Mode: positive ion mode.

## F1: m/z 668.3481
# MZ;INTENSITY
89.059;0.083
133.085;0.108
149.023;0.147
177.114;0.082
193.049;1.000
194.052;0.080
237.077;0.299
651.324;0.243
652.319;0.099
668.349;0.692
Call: C30H54NO15+; most likely C30H50O15 as [M+NH4]+. No structure assigned. Likely class: Benzene and substituted derivatives. Estimated probability 0.93. Eluted at 3.6 min.
Fragment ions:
m/z 89.059 C4H9O2+
m/z 133.085 C6H13O3+
m/z 149.023 C8H5O3+
m/z 193.049 C10H9O4+
m/z 651.324 C30H51O15+ loss of NH3
m/z 668.349 precursor

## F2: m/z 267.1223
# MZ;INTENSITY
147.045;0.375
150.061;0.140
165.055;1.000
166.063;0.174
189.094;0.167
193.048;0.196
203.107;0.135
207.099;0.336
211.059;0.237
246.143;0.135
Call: The ion is C14H19O5+. Estimated probability 0.96. Eluted at 4.0 min.
Fragment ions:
m/z 147.045 C9H7O2+ loss of C5H12O3
m/z 165.055 C9H9O3+ loss of C5H10O2
m/z 166.063 C9H10O3+•
m/z 203.107 C13H15O2+ loss of CH2O2 + H2O

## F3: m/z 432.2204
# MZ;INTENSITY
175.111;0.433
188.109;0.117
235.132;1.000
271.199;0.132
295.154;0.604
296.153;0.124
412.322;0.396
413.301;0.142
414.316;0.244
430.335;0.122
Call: No annotation. Eluted at 4.2 min.

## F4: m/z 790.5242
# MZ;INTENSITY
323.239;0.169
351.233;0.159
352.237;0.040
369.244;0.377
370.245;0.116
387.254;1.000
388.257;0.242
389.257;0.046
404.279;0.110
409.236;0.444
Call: The ion is C48H72NO8+. This ion alone may not settle the call. Estimated probability 0.95. Eluted at 4.7 min.
Fragment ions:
m/z 369.244 C27H31N+•
m/z 387.254 C24H35O4+
m/z 404.279 C24H38NO4+
m/z 409.236 C26H33O4+

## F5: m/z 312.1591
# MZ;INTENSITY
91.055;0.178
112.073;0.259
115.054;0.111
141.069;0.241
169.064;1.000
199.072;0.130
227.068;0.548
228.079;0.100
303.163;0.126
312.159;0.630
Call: The ion is C19H22NO3+. Estimated probability 0.99. Eluted at 5.4 min.
Fragment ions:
m/z 91.055 C7H7+
m/z 115.054 C9H7+ loss of C10H15NO3
m/z 141.069 C11H9+ loss of C8H13NO3
m/z 169.064 C12H9O+ loss of C7H13NO2
m/z 312.159 precursor

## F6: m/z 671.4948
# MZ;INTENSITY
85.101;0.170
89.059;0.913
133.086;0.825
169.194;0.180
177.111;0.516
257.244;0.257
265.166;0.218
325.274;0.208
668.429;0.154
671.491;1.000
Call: C34H71O12+; most likely C34H70O12 as [M+H]+. No structure assigned. Estimated probability 0.92. Eluted at 6.5 min.
Candidates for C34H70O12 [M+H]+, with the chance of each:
CCCCCCCCCCCCOCCOCCOCCOCCOCCOCCOCCOCCOCCOCCOCCO, p=0.45
none of these, p=0.55
Fragment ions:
m/z 85.101 C6H13+
m/z 89.059 C4H9O2+
m/z 133.086 C6H13O3+
m/z 169.194 C12H25+
m/z 325.274 C20H37O3+
m/z 671.491 precursor

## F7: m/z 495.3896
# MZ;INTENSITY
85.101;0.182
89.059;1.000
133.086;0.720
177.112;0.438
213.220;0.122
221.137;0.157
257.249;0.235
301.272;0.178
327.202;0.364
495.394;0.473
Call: C26H55O8+; most likely C26H54O8 as [M+H]+. No structure assigned. Estimated probability 0.93. Eluted at 6.6 min.
Candidates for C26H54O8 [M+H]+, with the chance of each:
Dodecylheptaglycol, CCCCCCCCCCCCOCCOCCOCCOCCOCCOCCOCCO, p=0.48
none of these, p=0.52
Fragment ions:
m/z 85.101 C6H13+
m/z 89.059 C4H9O2+
m/z 133.086 C6H13O3+
m/z 177.112 C8H17O4+
m/z 213.220 C14H29O+
m/z 327.202 C14H31O8+ loss of C12H24
m/z 495.394 precursor

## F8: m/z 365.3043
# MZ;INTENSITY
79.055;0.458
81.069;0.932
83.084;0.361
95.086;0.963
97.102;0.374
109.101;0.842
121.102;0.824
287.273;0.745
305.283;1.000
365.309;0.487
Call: The ion is C23H41O3+. Estimated probability 1.00. Eluted at 7.2 min.
Fragment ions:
m/z 79.055 C6H7+
m/z 81.069 C6H9+
m/z 95.086 C7H11+
m/z 109.101 C8H13+
m/z 121.102 C9H13+
m/z 287.273 C21H35+ loss of C2H6O3
m/z 305.283 C21H37O+ loss of C2H4O2
m/z 365.309 precursor

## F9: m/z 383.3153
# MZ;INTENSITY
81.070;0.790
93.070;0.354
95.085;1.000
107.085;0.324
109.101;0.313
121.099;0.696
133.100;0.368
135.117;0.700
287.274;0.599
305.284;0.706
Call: C23H43O4+; most likely C23H42O4 as [M+H]+. No structure assigned. Estimated probability 0.92. Eluted at 7.2 min.
Candidates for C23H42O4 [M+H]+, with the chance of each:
2,4-dihydroxyhenicosa-12,15-dienyl acetate, CCCCCC=CCC=CCCCCCCCC(O)CC(O)COC(C)=O, p=0.37
none of these, p=0.63
Fragment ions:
m/z 81.070 C6H9+
m/z 93.070 C7H9+
m/z 95.085 C7H11+
m/z 107.085 C8H11+
m/z 109.101 C8H13+
m/z 135.117 C10H15+
m/z 305.284 C21H37O+ loss of C2H6O3

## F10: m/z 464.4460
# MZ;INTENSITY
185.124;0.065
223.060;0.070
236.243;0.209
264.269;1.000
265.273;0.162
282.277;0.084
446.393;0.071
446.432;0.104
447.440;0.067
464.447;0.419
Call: The ion is C30H58NO2+. Estimated probability 0.93. Eluted at 8.8 min.
Fragment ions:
m/z 264.269 C18H34N+
m/z 464.447 precursor

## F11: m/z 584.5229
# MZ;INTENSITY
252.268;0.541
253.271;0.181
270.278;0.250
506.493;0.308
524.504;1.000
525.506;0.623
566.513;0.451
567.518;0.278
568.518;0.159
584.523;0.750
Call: C35H70NO5+; most likely C35H69NO5 as [M+H]+. No structure assigned. Estimated probability 0.96. Eluted at 9.6 min.
Fragment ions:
m/z 252.268 C17H34N+
m/z 270.278 C17H36NO+
m/z 506.493 C33H64NO2+ loss of C2H6O3
m/z 524.504 C33H66NO3+ loss of C2H4O2
m/z 566.513 C35H68NO4+ loss of H2O
m/z 584.523 precursor

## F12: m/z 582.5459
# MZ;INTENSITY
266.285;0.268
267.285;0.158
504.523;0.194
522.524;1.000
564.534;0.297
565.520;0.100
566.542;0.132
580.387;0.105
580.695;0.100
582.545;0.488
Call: The ion is C36H72NO4+. Estimated probability 0.98. Eluted at 10.2 min.
Fragment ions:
m/z 522.524 C34H68NO2+ loss of C2H4O2
m/z 564.534 C36H70NO3+ loss of H2O
m/z 565.520 C36H69O4+ loss of NH3
m/z 582.545 precursor

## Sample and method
Source: Homo sapiens
MS platform: maXis
Study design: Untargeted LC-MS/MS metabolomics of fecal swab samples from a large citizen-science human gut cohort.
Material: feces
Extract: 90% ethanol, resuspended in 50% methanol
Project: AmericanGut3K dataset
